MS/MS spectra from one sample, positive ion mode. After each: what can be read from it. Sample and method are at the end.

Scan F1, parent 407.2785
20-100%: 389.270 [C24H37O4+ (loss of H2O)] 371.258 [C24H35O3+ (loss of 2 H2O)] 213.164 [C16H21+] 149.133 [C11H17+] 139.039 [C7H7O3+] 135.117 [C10H15+] 123.117 [C9H15+] 121.101 [C9H13+] 109.101 [C8H13+] 107.086 [C8H11+] 95.086 [C7H11+] 93.070 [C7H9+] 81.070 [C6H9+] 67.054 [C5H7+].
Result: Tentative composition C24H39O5+. (p = 0.78). Eluted at 364 s.

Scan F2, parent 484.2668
20-100%: 484.267 [C26H39NNaO6+ (precursor)]. 0-20%: 466.258 [C26H37NNaO5+ (loss of H2O)] 448.246 396.214 [C22H31NNaO4+ (loss of C4H8O2)] 370.199 [C20H29NNaO4+] 346.161 [C17H25NNaO5+] 272.171 271.167 [C16H24NaO2+] 253.157 [C16H22NaO+] 236.089 [C10H15NNaO4+] 105.034 [C7H5O+].
Result: Likely formula C26H39NO6 ([M+Na]+, ion C26H39NNaO6+). (p = 0.92). Eluted at 364 s.

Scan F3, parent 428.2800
20-100%: 261.185 [C17H25O2+] 168.102 [C9H14NO2+] 161.132 [C12H17+] 105.070 [C8H9+]. 0-20%: 428.279 [C26H38NO4+ (precursor)] 212.092 [C10H14NO4+] 196.097 [C10H14NO3+] 194.081 [C10H12NO3+] 189.127 [C13H17O+] 162.136 126.091 [C7H12NO+] 119.086 [C9H11+] 91.054 [C7H7+] 73.065 [C4H9O+].
Result: Ion formula C26H38NO4+; adduct and structure open. (p = 0.98). Eluted at 347 s.

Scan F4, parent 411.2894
20-100%: 411.289 [C27H39O3+ (precursor)] 269.190 [C19H25O+] 214.107 113.060 [C6H9O2+] 85.065 [C5H9O+]. 0-20%: 394.278 393.279 [C27H37O2+ (loss of H2O)] 297.221 [C21H29O+] 270.193 253.195 [C19H25+] 251.179 [C19H23+] 182.118 159.117 [C12H15+] 67.054 [C5H7+].
Result: Ion formula C27H39O3+; adduct and structure open. Class: Steroids and steroid derivatives. (p = 1.00). Eluted at 366 s.

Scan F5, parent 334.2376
20-100%: 334.238 [C20H32NO3+ (precursor)] 316.227 [C20H30NO2+ (loss of H2O)] 261.185 [C17H25O2+ (loss of C3H7NO)] 243.174 [C17H23O+ (loss of C3H9NO2)] 225.164 [C17H21+] 161.132 [C12H17+] 147.117 [C11H15+] 100.039 [C4H6NO2+]. 0-20%: 317.230 285.185 [C19H25O2+ (loss of CH7NO)] 244.172 241.195 [C18H25+ (loss of C2H7NO3)] 220.170 [C14H22NO+] 171.117 [C13H15+].
Result: Ion formula C20H32NO3+; adduct and structure open. (p = 0.99). Eluted at 355 s.

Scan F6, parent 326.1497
20-100%: 326.150 [C18H20N3O3+ (precursor)] 280.145 [C17H18N3O+ (loss of CH2O2)] 213.066 [C12H9N2O2+] 185.071 [C11H9N2O+]. 0-20%: 281.148.
Result: Likely formula C18H19N3O3 ([M+H]+, ion C18H20N3O3+). (p = 1.00). Eluted at 350 s.
Structure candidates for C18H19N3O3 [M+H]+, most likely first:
- CCC(C)C(NC(=O)c1cc2c(cn1)[nH]c1ccccc12)C(=O)O, p=5%
- CC(C)CC(NC(=O)c1nccc2c1[nH]c1ccccc12)C(=O)O (in silico), p=4%
- CC(C)CC(NC(=O)c1cc2c(cn1)[nH]c1ccccc12)C(=O)O, p=3%
- other, p=88%

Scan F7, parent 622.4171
20-100%: 622.418 [C32H56N5O7+ (precursor)] 495.318 [C25H43N4O6+] 467.323 [C24H43N4O5+] 208.133 [C12H18NO2+] 194.118 [C11H16NO2+] 171.113 [C8H15N2O2+] 128.071 [C6H10NO2+] 114.055 [C5H8NO2+] 100.112 [C6H14N+] 72.081 [C4H10N+]. 0-20%: 368.254 [C19H34N3O4+] 354.239 [C18H32N3O4+] 227.176 [C12H23N2O2+] 100.076 [C5H10NO+].
Result: Likely formula C32H55N5O7 ([M+H]+, ion C32H56N5O7+). (p = 1.00). Eluted at 362 s.

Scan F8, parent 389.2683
20-100%: 389.271 [C24H37O4+ (precursor)] 325.252 [C23H33O+ (loss of CH2O2 + H2O)] 147.117 [C11H15+] 135.117 [C10H15+] 132.066 123.117 [C9H15+] 121.101 [C9H13+] 119.086 [C9H11+] 109.101 [C8H13+] 107.086 [C8H11+] 95.086 [C7H11+] 93.070 [C7H9+] 86.060 81.070 [C6H9+].
Result: Ion formula C24H37O4+; adduct and structure open. (p = 0.99). Eluted at 343 s.

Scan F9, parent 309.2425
20-100%: 291.232 [C19H31O2+ (loss of H2O)] 259.206 217.195 147.117 [C11H15+] 133.101 [C10H13+] 121.101 [C9H13+] 119.086 [C9H11+] 107.086 [C8H11+] 105.070 [C8H9+] 95.086 [C7H11+] 93.070 [C7H9+] 81.070 [C6H9+] 69.070 [C5H9+] 67.054 [C5H7+].
Result: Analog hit: FA 20:3 | [M+H]+ | delta +1.9793 | +O -CH2. That gives C19H32O3 ([M+H]+). The formula is firmer than the structure. Eluted at 365 s.

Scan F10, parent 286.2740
20-100%: 286.274 [C17H36NO2+ (precursor)] 268.263 [C17H34NO+ (loss of H2O)] 113.060 [C6H9O2+]. 0-20%: 269.267 245.154 100.076 [C5H10NO+] 86.060 [C4H8NO+].
Result: Likely formula C17H35NO2 ([M+H]+, ion C17H36NO2+). (p = 0.93). Eluted at 341 s.

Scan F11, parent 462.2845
20-100%: 462.285 [C26H40NO6+ (precursor)] 426.264 [C26H36NO4+ (loss of 2 H2O)] 306.170 [C17H24NO4+] 231.174 [C16H23O+] 214.107 [C10H16NO4+] 170.118 [C9H16NO2+] 111.080 [C7H11O+]. 0-20%: 444.274 [C26H38NO5+ (loss of H2O)] 408.253 [C26H34NO3+ (loss of 3 H2O)] 324.180 [C17H26NO5+] 213.164 [C16H21+] 196.097 [C10H14NO3+] 182.118 [C10H16NO2+] 137.060 [C8H9O2+].
Result: Ion formula C26H40NO6+; adduct and structure open. (p = 1.00). Eluted at 340 s.

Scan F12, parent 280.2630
20-100%: 280.263 [C18H34NO+ (precursor)]. 0-20%: 262.253 [C18H32N+ (loss of H2O)] 250.253 [C17H32N+ (loss of CH2O)] 135.080 [C9H11O+] 109.101 [C8H13+] 107.086 [C8H11+] 95.086 [C7H11+] 93.070 [C7H9+] 83.086 [C6H11+] 81.070 [C6H9+] 79.054 [C6H7+] 70.065 [C4H8N+] 69.070 [C5H9+] 67.054 [C5H7+].
Result: Ion formula C18H34NO+; adduct and structure open. (p = 0.98). Eluted at 346 s.

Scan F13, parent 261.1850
20-100%: 161.132 [C12H17+] 119.086 [C9H11+] 105.070 [C8H9+] 91.054 [C7H7+]. 0-20%: 261.185 [C17H25O2+ (precursor)] 189.127 [C13H17O+ (loss of C4H8O)] 162.136 133.101 95.086 73.065.
Result: Ion formula C17H25O2+; adduct and structure open. Class: Prenol lipids. (p = 1.00). Eluted at 356 s.

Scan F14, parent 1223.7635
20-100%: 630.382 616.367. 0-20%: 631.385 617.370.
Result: Unassigned. Eluted at 345 s.

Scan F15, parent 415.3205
20-100%: 415.321 [C27H43O3+ (precursor)] 271.206 [C19H27O+] 253.195 [C19H25+] 119.086 [C9H11+]. 0-20%: 272.209 254.199 175.112 [C12H15O+] 159.117 [C12H15+] 157.101 [C12H13+] 147.117 [C11H15+] 121.101 [C9H13+] 109.101 [C8H13+] 107.086 [C8H11+] 69.070.
Result: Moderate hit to diosgenin, CC1CCC2(OC1)OC1CC3C4CC=C5CC(O)CCC5(C)C4CCC3(C)C1C2C; C27H42O3 as [M+H]+. The formula is firmer than the structure. Eluted at 355 s.

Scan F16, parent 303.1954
20-100%: 303.195 [C19H27O3+ (precursor)] 285.185 [C19H25O2+ (loss of H2O)] 261.185 [C17H25O2+ (loss of C2H2O)] 257.190 [C18H25O+ (loss of CH2O2)] 243.174 [C17H23O+ (loss of C2H4O2)] 215.179 [C16H23+ (loss of C3H4O3)] 187.112 [C13H15O+] 161.132 [C12H17+] 145.101 [C11H13+] 119.086 [C9H11+] 113.060 [C6H9O2+] 105.070 [C8H9+]. 0-20%: 225.164 [C17H21+ (loss of C2H6O3)] 189.127 [C13H17O+].
Result: Ion formula C19H27O3+; adduct and structure open. (p = 1.00). Eluted at 365 s.

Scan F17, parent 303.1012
20-100%: 159.044 [C10H7O2+] 152.071 144.057 [C10H8O+•] 113.060. 0-20%: 303.102 [C20H15O3+ (precursor)] 286.216 285.184 285.091 [C20H13O2+ (loss of H2O)] 263.136 160.052 [C10H8O2+•] 131.049 [C9H7O+] 95.086 70.065 69.070.
Result: Likely formula C20H14O3 ([M+H]+, ion C20H15O3+). (p = 0.95). Eluted at 348 s.
Structure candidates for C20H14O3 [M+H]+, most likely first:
- 1-(2-hydroxynaphthalen-1-yl)naphthalene-2,7-diol, Oc1ccc2ccc(O)c(-c3c(O)ccc4ccccc34)c2c1, p=11%
- 5-(5-hydroxynaphthalen-1-yl)oxynaphthalen-1-ol, Oc1cccc2c(Oc3cccc4c(O)cccc34)cccc12, p=5%
- 1-(2-hydroxynaphthalen-1-yl)naphthalene-2,6-diol, Oc1ccc2c(-c3c(O)ccc4ccccc34)c(O)ccc2c1 (in silico), p=3%
- other, p=81%

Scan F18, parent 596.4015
20-100%: 596.403 [C30H54N5O7+ (precursor)] 469.302 [C23H41N4O6+] 295.202 [C16H27N2O3+] 182.118 [C10H16NO2+] 175.108 [C7H15N2O3+] 157.097 [C7H13N2O2+] 114.055 [C5H8NO2+]. 0-20%: 470.305 337.274 [C21H37O3+] 271.165 [C13H23N2O4+] 213.160 [C11H21N2O2+] 100.112 [C6H14N+] 86.060 [C4H8NO+] 58.065 [C3H8N+].
Result: Likely formula C30H53N5O7 ([M+H]+, ion C30H54N5O7+). Class: Peptidomimetics. (p = 0.99). Eluted at 354 s.

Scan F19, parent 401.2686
20-100%: 401.269 [C25H37O4+ (precursor)] 355.263 [C24H35O2+ (loss of CH2O2)] 291.159 [C17H23O4+] 255.211 [C19H27+] 217.122 [C14H17O2+] 173.132 [C13H17+] 159.117 [C12H15+] 149.132 [C11H17+] 145.101 [C11H13+] 135.117 [C10H15+] 123.117 109.101 [C8H13+] 107.086 [C8H11+] 95.086 [C7H11+].
Result: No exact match. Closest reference: a known compound, CC(C=CC(=O)O)C1CCC2C3CCC4CC(O)CCC4(C)C3CC(O)C12C ([M+H-2H2O]+ 355.2632), shifted by +46.0055 (+CH2O2). That gives C25H37O4+. The formula is firmer than the structure. Eluted at 342 s.

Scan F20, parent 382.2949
20-100%: 382.295 [C22H40NO4+ (precursor)] 364.285 [C22H38NO3+ (loss of H2O)] 130.086 [C6H12NO2+]. 0-20%: 365.288 336.253 [C20H34NO3+ (loss of C2H6O)] 290.248 [C19H32NO+ (loss of C3H8O3)] 113.084 109.101 95.086 [C7H11+] 81.070 70.065 [C4H8N+] 59.049 [C3H7O+].
Result: Ion formula C22H40NO4+; adduct and structure open. (p = 0.97). Eluted at 351 s.

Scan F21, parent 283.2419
20-100%: 283.242 [C21H31+ (precursor)]. 0-20%: 201.164 [C15H21+ (loss of C6H10)] 187.148 [C14H19+ (loss of C7H12)] 173.133 [C13H17+] 161.132 [C12H17+] 159.117 [C12H15+] 149.133 [C11H17+] 147.117 [C11H15+] 135.117 [C10H15+] 133.101 [C10H13+] 121.101 [C9H13+] 109.101 [C8H13+] 95.086 [C7H11+] 81.070 [C6H9+].
Result: Ion formula C21H31+; adduct and structure open. (p = 0.95). Eluted at 357 s.
Structure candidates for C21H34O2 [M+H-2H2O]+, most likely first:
- C=CC1CCC2C3C(O)CC4CC(O)CCC4(C)C3CCC12C, p=8%
- C=CC1CCC2C3CCC4CC(O)CCC4(C)C3CC(O)C12C, p=8%
- other, p=84%

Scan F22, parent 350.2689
20-100%: 350.270 [C21H36NO3+ (precursor)] 322.238 [C19H32NO3+ (loss of C2H4)] 304.227 [C19H30NO2+ (loss of C2H6O)] 286.216 [C19H28NO+ (loss of C2H8O2)] 152.071 [C8H10NO2+] 140.071 [C7H10NO2+] 70.065 [C4H8N+]. 0-20%: 305.230 121.101 [C9H13+] 109.101 [C8H13+] 107.086 [C8H11+] 95.086 [C7H11+] 93.070 [C7H9+] 81.070 [C6H9+].
Result: Ion formula C21H36NO3+; adduct and structure open. (p = 1.00). Eluted at 358 s.

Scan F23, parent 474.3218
20-100%: 474.321 [C28H44NO5+ (precursor)]. 0-20%: 456.311 [C28H42NO4+ (loss of H2O)] 360.289 [C23H38NO2+] 279.251 278.248 [C18H32NO+] 273.144 214.107 [C10H16NO4+] 179.070 [C10H11O3+] 137.023 [C7H5O3+] 129.055 [C6H9O3+] 101.060 [C5H9O2+] 95.085 [C7H11+] 83.049 [C5H7O+] 81.070 [C6H9+].
Result: Tentative composition C28H44NO5+. (p = 0.87). Eluted at 358 s.

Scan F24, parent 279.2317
20-100%: 279.231 [C18H31O2+ (precursor)] 113.096 [C7H13O+] 109.101 [C8H13+] 99.080 [C6H11O+] 95.086 [C7H11+] 85.101 [C6H13+] 81.070 [C6H9+] 71.086 [C5H11+] 70.065 67.054 [C5H7+]. 0-20%: 147.117 [C11H15+] 137.133 [C10H17+] 133.101 [C10H13+] 123.117 [C9H15+].
Result: Precursor ion composition C18H31O2+; no structure assigned. Eluted at 344 s.

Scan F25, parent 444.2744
20-100%: 444.275 [C26H38NO5+ (precursor)] 426.265 [C26H36NO4+ (loss of H2O)] 409.273 408.253 [C26H34NO3+ (loss of 2 H2O)] 283.169 [C19H23O2+] 231.174 [C16H23O+] 214.107 [C10H16NO4+] 213.164 [C16H21+] 170.118 [C9H16NO2+]. 0-20%: 427.281 354.206 [C22H28NO3+ (loss of C4H10O2)] 306.170 [C17H24NO4+] 212.092 [C10H14NO4+] 95.086 [C7H11+].
Result: Ion formula C26H38NO5+; adduct and structure open. (p = 1.00). Eluted at 359 s.

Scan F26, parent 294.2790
20-100%: 294.279 [C19H36NO+ (precursor)] 86.060 [C4H8NO+]. 0-20%: 276.268 [C19H34N+ (loss of H2O)] 264.268 [C18H34N+ (loss of CH2O)] 133.101 [C10H13+] 109.101 [C8H13+] 105.070 [C8H9+] 97.101 [C7H13+] 95.086 [C7H11+] 93.070 [C7H9+] 83.086 [C6H11+] 81.070 [C6H9+] 69.070 [C5H9+] 67.054 [C5H7+].
Result: Ion formula C19H36NO+; adduct and structure open. (p = 0.99). Eluted at 363 s.

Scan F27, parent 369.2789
20-100%: 369.279 [C25H37O2+ (precursor)] 351.268 [C25H35O+ (loss of H2O)] 121.101 [C9H13+] 95.086 [C7H11+] 81.070 [C6H9+]. 0-20%: 161.132 [C12H17+] 159.117 [C12H15+] 147.117 [C11H15+] 135.117 [C10H15+] 133.101 [C10H13+] 119.086 [C9H11+] 109.101 [C8H13+] 107.086 [C8H11+] 93.070 [C7H9+].
Result: Ion formula C25H37O2+; adduct and structure open. (p = 1.00). Eluted at 343 s.

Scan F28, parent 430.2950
20-100%: 412.285 [C26H38NO3+ (loss of H2O)] 271.206 214.107 [C10H16NO4+] 182.118 [C10H16NO2+] 170.118 [C9H16NO2+]. 0-20%: 413.294 394.276 358.238 [C22H32NO3+ (loss of C4H8O)] 340.227 [C22H30NO2+ (loss of C4H10O2)] 253.195 213.164 [C16H21+] 200.092 161.132 [C12H17+] 133.065.
Result: [M+H]+ of C26H39NO4; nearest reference CCC(C)c1c(O)c(C(=O)C2C3C(C)CC(C)CC3C=CC2C2(C)OC2C)c(O)n1C, or a close isomer. Eluted at 341 s.

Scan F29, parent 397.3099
20-100%: 397.310 [C27H41O2+ (precursor)] 253.195 [C19H25+] 147.117 [C11H15+]. 0-20%: 379.299 [C27H39O+ (loss of H2O)] 283.242 [C21H31+] 254.198 161.132 [C12H17+] 159.117 [C12H15+] 157.101 [C12H13+] 145.101 [C11H13+] 133.101 [C10H13+] 109.101 [C8H13+] 81.070 [C6H9+] 69.070 [C5H9+].
Result: Ion formula C27H41O2+; adduct and structure open. (p = 1.00). Eluted at 356 s.

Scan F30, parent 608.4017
20-100%: 608.402 [C31H54N5O7+ (precursor)] 481.302 [C24H41N4O6+] 453.307 [C23H41N4O5+] 194.117 [C11H16NO2+] 157.097 [C7H13N2O2+] 114.055 [C5H8NO2+] 58.065 [C3H8N+]. 0-20%: 368.254 [C19H34N3O4+] 271.165 [C13H23N2O4+] 213.160 [C11H21N2O2+] 212.128 [C11H18NO3+] 175.108 [C7H15N2O3+] 100.112 [C6H14N+] 86.060 [C4H8NO+].
Result: Ion formula C31H54N5O7+; adduct and structure open. (p = 1.00). Eluted at 343 s.

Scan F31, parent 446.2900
20-100%: 428.280 [C26H38NO4+ (loss of H2O)] 410.273 409.273 261.185 [C17H25O2+] 168.102 [C9H14NO2+] 161.132 [C12H17+] 105.070 [C8H9+]. 0-20%: 446.295 [C26H40NO5+ (precursor)] 214.107 [C10H16NO4+] 212.092 [C10H14NO4+] 194.081 [C10H12NO3+] 189.128 [C13H17O+] 119.086 [C9H11+] 91.054 [C7H7+].
Result: Ion formula C26H40NO5+; adduct and structure open. (p = 0.98). Eluted at 351 s.

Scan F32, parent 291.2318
20-100%: 291.232 [C19H31O2+ (precursor)] 259.206 [C18H27O+ (loss of CH4O)] 241.195 [C18H25+ (loss of CH6O2)] 217.195 [C16H25+ (loss of C3H6O2)] 175.148 [C13H19+] 147.117 [C11H15+] 133.101 [C10H13+] 121.101 [C9H13+] 119.086 [C9H11+] 95.086 [C7H11+] 93.070 [C7H9+] 81.070 [C6H9+]. 0-20%: 107.086 [C8H11+] 105.070 [C8H9+].
Result: Ion formula C19H31O2+; adduct and structure open. (p = 1.00). Eluted at 366 s.

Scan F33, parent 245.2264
20-100%: 245.226 [C18H29+ (precursor)] 161.132 [C12H17+ (loss of C6H12)]. 0-20%: 175.148 [C13H19+ (loss of C5H10)] 163.148 [C12H19+ (loss of C6H10)] 149.132 [C11H17+ (loss of C7H12)] 147.117 [C11H15+ (loss of C7H14)] 135.117 [C10H15+] 133.101 [C10H13+] 121.101 [C9H13+] 119.086 [C9H11+] 107.086 [C8H11+] 95.086 [C7H11+] 93.070 [C7H9+] 81.070 [C6H9+].
Result: Ion formula C18H29+; adduct and structure open. (p = 1.00). Eluted at 363 s.

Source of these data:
Organism: Alternaria
Instrument: Q Exactive
Study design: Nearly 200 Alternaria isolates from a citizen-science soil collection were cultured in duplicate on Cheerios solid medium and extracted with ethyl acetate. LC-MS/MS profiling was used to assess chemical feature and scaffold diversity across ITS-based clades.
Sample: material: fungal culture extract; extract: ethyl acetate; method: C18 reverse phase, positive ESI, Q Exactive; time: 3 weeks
Study: Chemical and Genetic Fungal Diversity
